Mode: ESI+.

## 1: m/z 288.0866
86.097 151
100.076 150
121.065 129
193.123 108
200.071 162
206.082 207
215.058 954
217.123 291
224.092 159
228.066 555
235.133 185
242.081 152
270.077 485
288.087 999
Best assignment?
Formula C15H13NO5 ([M+H]+), rings plus double bonds: 10. No structure assigned. Retention 10.7 min.
Annotated peaks: 288.087 C15H14NO5+ (precursor); 270.077 C15H12NO4+; 242.081 C14H12NO3+; 228.066 C13H10NO3+; 215.058 C12H9NO3+•; 206.082 C11H12NO3+; 200.071 C12H10NO2+; 121.065 C8H9O+

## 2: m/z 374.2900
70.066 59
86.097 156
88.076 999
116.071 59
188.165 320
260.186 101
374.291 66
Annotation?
Ion C20H40NO5+, likely [M+H]+ of C20H39NO5; structure open. Retention 10.5 min.
Annotated peaks: 374.291 C20H40NO5+ (precursor); 260.186 C13H26NO4+; 188.165 C10H22NO2+; 116.071 C5H10NO2+; 88.076 C4H10NO+; 86.097 C5H12N+; 70.066 C4H8N+

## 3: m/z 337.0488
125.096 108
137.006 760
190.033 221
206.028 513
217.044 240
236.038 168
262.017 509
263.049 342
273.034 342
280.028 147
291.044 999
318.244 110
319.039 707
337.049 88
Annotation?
Ion C14H13N2O6S+, likely [M+H]+ of C14H12N2O6S; structure open. Retention 10.6 min.
Annotated peaks: 337.049 C14H13N2O6S+ (precursor); 319.039 C14H11N2O5S+; 291.044 C13H11N2O4S+; 280.028 C12H10NO5S+; 273.034 C13H9N2O3S+; 263.049 C12H11N2O3S+; 262.017 C12H8NO4S+; 236.038 C11H10NO3S+; 217.044 C11H9N2OS+; 206.028 C10H8NO2S+; 190.033 C10H8NOS+; 137.006 C7H5OS+

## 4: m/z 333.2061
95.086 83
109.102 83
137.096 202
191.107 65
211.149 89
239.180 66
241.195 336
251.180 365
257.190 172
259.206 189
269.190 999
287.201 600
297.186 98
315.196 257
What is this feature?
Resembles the [M+H]+ spectrum of a known compound (C=CC1(C)CC(O)C2(CCC3C(C)(C(=O)O)CCCC3(C)C2=O)C1, m/z 335.2217); the precursor differs by -H2. Likely C20H28O4, observed as [M+H]+. The link is tentative. Retention 10.6 min.
Annotated peaks: 315.196 C20H27O3+; 297.186 C20H25O2+; 287.201 C19H27O2+; 269.190 C19H25O+; 251.180 C19H23+; 241.195 C18H25+; 211.149 C16H19+; 191.107 C12H15O2+; 137.096 C9H13O+; 109.102 C8H13+

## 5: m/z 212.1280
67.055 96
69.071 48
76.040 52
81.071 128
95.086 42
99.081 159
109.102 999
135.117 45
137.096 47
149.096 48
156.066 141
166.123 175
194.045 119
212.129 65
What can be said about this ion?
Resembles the [M+H]+ spectrum of FA 9:2 (m/z 155.1067); the precursor differs by +C2H3NO. So [M+H]+ of C11H17NO3. The scaffold is a hypothesis. Retention 10.6 min.
Annotated peaks: 212.129 C11H18NO3+ (precursor); 166.123 C10H16NO+; 156.066 C7H10NO3+; 137.096 C9H13O+; 109.102 C8H13+; 99.081 C6H11O+; 95.086 C7H11+; 81.071 C6H9+; 69.071 C5H9+; 67.055 C5H7+

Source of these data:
Organism: Mus musculus
Instrument: Q-Exactive
Study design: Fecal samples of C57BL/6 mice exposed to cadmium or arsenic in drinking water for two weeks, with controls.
This injection: strain: C57BL/6; time: 2 weeks exposure; medium: drinking water; method: nanoLC Q-Exactive positive DDA; material: feces
Data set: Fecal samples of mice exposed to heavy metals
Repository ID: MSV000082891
